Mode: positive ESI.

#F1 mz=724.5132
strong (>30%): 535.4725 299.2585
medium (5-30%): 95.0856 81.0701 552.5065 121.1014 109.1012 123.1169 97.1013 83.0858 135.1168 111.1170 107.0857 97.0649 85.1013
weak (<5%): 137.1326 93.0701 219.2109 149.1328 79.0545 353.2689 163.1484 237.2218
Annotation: [M+NH4]+ of PG 31:1, C37H71O10P (rule-based lipid annotation). Sum composition; the individual chains are not resolved. RT 6.0 min.
Assigned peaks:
  81.0701 = C6H9+
  83.0858 = C6H11+
  85.1013 = C6H13+
  95.0856 = C7H11+
  97.0649 = C6H9O+
  97.1013 = C7H13+
  107.0857 = C8H11+
  109.1012 = C8H13+
  111.1170 = C8H15+
  121.1014 = C9H13+
  123.1169 = C9H15+
  135.1168 = C10H15+
  137.1326 = C10H17+
  299.2585 = C18H35O3+
  535.4725 = C34H63O4+

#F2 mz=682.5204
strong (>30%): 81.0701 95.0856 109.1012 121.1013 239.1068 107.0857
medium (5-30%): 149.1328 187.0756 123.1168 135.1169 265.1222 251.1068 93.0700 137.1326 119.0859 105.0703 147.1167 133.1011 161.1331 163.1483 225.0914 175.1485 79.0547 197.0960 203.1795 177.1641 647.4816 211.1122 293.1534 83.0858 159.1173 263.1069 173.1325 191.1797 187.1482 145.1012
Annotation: Likely formula C46H64O3 ([M+NH4]+, ion C46H68NO3+). RT 6.0 min.
Assigned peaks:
  79.0547 = C6H7+
  81.0701 = C6H9+
  83.0858 = C6H11+
  93.0700 = C7H9+
  95.0856 = C7H11+
  105.0703 = C8H9+
  107.0857 = C8H11+
  109.1012 = C8H13+
  119.0859 = C9H11+
  121.1013 = C9H13+
  123.1168 = C9H15+
  133.1011 = C10H13+
  135.1169 = C10H15+
  137.1326 = C10H17+
  145.1012 = C11H13+
  147.1167 = C11H15+
  149.1328 = C11H17+
  159.1173 = C12H15+
  161.1331 = C12H17+
  163.1483 = C12H19+
  173.1325 = C13H17+
  175.1485 = C13H19+
  177.1641 = C13H21+
  187.0756 = C12H11O2+
  187.1482 = C14H19+
  191.1797 = C14H23+
  197.0960 = C14H13O+
  203.1795 = C15H23+
  211.1122 = C15H15O+
  225.0914 = C15H13O2+
  239.1068 = C16H15O2+
  251.1068 = C17H15O2+
  263.1069 = C18H15O2+
  265.1222 = C18H17O2+
  293.1534 = C20H21O2+
  647.4816 = C46H63O2+

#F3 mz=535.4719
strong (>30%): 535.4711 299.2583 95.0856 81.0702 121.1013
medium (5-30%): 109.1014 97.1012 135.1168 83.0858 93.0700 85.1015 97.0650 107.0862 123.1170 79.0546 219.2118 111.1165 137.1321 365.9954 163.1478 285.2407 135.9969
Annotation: Tentative composition C34H63O4+. RT 6.0 min.
Assigned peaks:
  79.0546 = C6H7+
  81.0702 = C6H9+
  83.0858 = C6H11+
  85.1015 = C6H13+
  93.0700 = C7H9+
  95.0856 = C7H11+
  97.0650 = C6H9O+
  97.1012 = C7H13+
  107.0862 = C8H11+
  109.1014 = C8H13+
  111.1165 = C8H15+
  121.1013 = C9H13+
  123.1170 = C9H15+
  135.1168 = C10H15+
  137.1321 = C10H17+
  163.1478 = C12H19+
  219.2118 = C16H27+
  299.2583 = C18H35O3+
  535.4711 = C34H63O4+ precursor

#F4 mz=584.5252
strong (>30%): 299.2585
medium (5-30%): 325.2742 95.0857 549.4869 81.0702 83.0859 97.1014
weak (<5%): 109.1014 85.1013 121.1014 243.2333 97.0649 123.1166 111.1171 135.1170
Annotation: [M+NH4]+ of DG 15:0_17:1, C35H66O5 (rule-based lipid annotation). Chain lengths come from the fragments; sn-positions and double-bond positions are open. RT 6.2 min.
Assigned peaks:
  81.0702 = C6H9+
  83.0859 = C6H11+
  85.1013 = C6H13+
  95.0857 = C7H11+
  97.1014 = C7H13+
  109.1014 = C8H13+
  121.1014 = C9H13+
  299.2585 = C18H35O3+
  325.2742 = C20H37O3+
  549.4869 = C35H65O4+

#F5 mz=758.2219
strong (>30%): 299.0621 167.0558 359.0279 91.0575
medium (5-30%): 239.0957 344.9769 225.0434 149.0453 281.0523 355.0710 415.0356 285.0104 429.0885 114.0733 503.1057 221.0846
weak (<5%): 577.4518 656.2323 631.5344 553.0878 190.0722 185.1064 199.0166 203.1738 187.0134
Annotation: Unassigned. RT 6.2 min.

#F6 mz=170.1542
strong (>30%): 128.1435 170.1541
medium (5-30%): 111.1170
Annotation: Likely formula C10H19NO ([M+H]+, ion C10H20NO+). RT 6.3 min.
Assigned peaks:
  111.1170 = C8H15+
  128.1435 = C8H18N+
  170.1541 = C10H20NO+ precursor

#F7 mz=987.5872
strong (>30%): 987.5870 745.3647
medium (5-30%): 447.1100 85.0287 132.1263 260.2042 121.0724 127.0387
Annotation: Unknown. RT 6.3 min.

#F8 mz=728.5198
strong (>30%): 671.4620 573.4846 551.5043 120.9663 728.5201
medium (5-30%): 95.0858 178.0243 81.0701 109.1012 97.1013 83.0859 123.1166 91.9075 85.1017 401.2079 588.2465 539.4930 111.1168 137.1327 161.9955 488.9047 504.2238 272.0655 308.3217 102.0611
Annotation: Likely formula C38H76NO8P ([M+Na]+, ion C38H76NNaO8P+). Likely class: Glycerophospholipids. RT 6.4 min.
Candidates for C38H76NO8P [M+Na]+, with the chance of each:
  PE-NMe(16:0/16:0), CCCCCCCCCCCCCCCC(=O)OCC(COP(=O)(O)OCCNC)OC(=O)CCCCCCCCCCCCCCC (7%)
  CCCCCCCCCCCCCCCCC(=O)OCC(COP(=O)(O)OCCNC)OC(=O)CCCCCCCCCCCCCC (in silico) (6%)
  CCCCCCCCCCCCCCCCC(=O)OC(COC(=O)CCCCCCCCCCCCCC)COP(=O)(O)OCCNC (in silico) (3%)
  PE-NMe(18:0/14:0), CCCCCCCCCCCCCCCCCC(=O)OCC(COP(=O)(O)OCCNC)OC(=O)CCCCCCCCCCCCC (3%)
  other (81%)
Assigned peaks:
  81.0701 = C6H9+
  83.0859 = C6H11+
  85.1017 = C6H13+
  95.0858 = C7H11+
  97.1013 = C7H13+
  109.1012 = C8H13+
  111.1168 = C8H15+
  123.1166 = C9H15+
  137.1327 = C10H17+
  161.9955 = C4H5NO4P+
  178.0243 = C3H10NNaO4P+
  272.0655 = C9H16NNaO5P+
  401.2079 = C18H35NaO6P+
  551.5043 = C35H67O4+
  573.4846 = C35H66NaO4+
  671.4620 = C35H69NaO8P+
  728.5201 = C38H76NNaO8P+ precursor

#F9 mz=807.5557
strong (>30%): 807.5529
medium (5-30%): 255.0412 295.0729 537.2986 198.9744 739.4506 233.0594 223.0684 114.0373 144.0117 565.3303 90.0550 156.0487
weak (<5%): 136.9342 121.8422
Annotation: No confident match or formula. RT 6.5 min.

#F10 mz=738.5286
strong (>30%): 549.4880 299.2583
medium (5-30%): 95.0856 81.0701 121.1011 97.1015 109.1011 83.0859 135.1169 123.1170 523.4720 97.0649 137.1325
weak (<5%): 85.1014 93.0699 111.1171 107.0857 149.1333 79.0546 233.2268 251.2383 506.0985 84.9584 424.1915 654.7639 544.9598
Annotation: PG 32:1, C38H73O10P, [M+NH4]+; phosphatidylglycerol (or its isomer BMP) by its class-specific fragments. Sum composition; the individual chains are not resolved. RT 6.5 min.
Assigned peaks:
  81.0701 = C6H9+
  83.0859 = C6H11+
  85.1014 = C6H13+
  95.0856 = C7H11+
  97.0649 = C6H9O+
  97.1015 = C7H13+
  109.1011 = C8H13+
  121.1011 = C9H13+
  123.1170 = C9H15+
  135.1169 = C10H15+
  137.1325 = C10H17+
  299.2583 = C18H35O3+
  523.4720 = C33H63O4+
  549.4880 = C35H65O4+

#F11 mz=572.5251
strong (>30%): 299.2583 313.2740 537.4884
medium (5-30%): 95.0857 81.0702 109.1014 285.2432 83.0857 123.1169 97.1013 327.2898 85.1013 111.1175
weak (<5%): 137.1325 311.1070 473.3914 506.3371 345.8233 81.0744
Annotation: [M+NH4]+ of DG 15:0_16:0, C34H66O5 (rule-based lipid annotation). Branching and the place of the chain on the backbone are not determined. RT 6.6 min.
Assigned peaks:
  81.0702 = C6H9+
  83.0857 = C6H11+
  85.1013 = C6H13+
  95.0857 = C7H11+
  97.1013 = C7H13+
  109.1014 = C8H13+
  111.1175 = C8H15+
  123.1169 = C9H15+
  137.1325 = C10H17+
  285.2432 = C17H33O3+
  299.2583 = C18H35O3+
  313.2740 = C19H37O3+
  327.2898 = C20H39O3+
  537.4884 = C34H65O4+

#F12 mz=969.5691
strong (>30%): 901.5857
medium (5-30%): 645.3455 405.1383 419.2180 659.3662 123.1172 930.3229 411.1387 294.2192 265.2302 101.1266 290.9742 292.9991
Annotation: No confident match or formula. RT 6.6 min.

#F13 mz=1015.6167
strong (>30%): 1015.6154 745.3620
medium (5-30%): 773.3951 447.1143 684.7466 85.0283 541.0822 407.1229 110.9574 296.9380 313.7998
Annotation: Not annotated. RT 6.7 min.

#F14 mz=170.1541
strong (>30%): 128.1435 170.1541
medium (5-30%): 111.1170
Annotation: Likely formula C10H19NO ([M+H]+, ion C10H20NO+). RT 6.7 min.
Candidates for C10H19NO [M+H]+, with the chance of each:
  N-oct-7-enylacetamide, C=CCCCCCCNC(C)=O (30%)
  other (70%)
Assigned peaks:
  111.1170 = C8H15+
  128.1435 = C8H18N+
  170.1541 = C10H20NO+ precursor

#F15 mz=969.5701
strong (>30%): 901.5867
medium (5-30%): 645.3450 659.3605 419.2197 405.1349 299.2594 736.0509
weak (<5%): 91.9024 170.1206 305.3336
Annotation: Unknown. RT 6.7 min.

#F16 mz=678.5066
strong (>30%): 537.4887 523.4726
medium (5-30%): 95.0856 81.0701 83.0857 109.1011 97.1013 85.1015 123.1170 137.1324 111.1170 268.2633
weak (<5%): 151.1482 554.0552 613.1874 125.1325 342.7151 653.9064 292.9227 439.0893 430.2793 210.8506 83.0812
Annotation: Fragments are those of a phosphatidylethanolamine. Mass fits PE 31:0, C36H72NO8P, as [M+H]+. RT 6.8 min.
Assigned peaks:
  81.0701 = C6H9+
  83.0857 = C6H11+
  85.1015 = C6H13+
  95.0856 = C7H11+
  97.1013 = C7H13+
  109.1011 = C8H13+
  111.1170 = C8H15+
  123.1170 = C9H15+
  137.1324 = C10H17+
  268.2633 = C17H34NO+
  523.4726 = C33H63O4+
  537.4887 = C34H65O4+

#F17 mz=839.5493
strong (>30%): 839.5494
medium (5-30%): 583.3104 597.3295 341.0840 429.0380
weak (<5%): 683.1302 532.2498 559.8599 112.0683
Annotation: No confident match or formula. RT 6.9 min.

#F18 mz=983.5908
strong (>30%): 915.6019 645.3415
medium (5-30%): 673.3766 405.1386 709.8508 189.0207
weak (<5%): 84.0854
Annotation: No confident match or formula. RT 6.9 min.

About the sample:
Organism: Bacillus subtilis
Mass spectrometer: Q Exactive
Dataset: Bacillus-Fungus interaction IV
Repository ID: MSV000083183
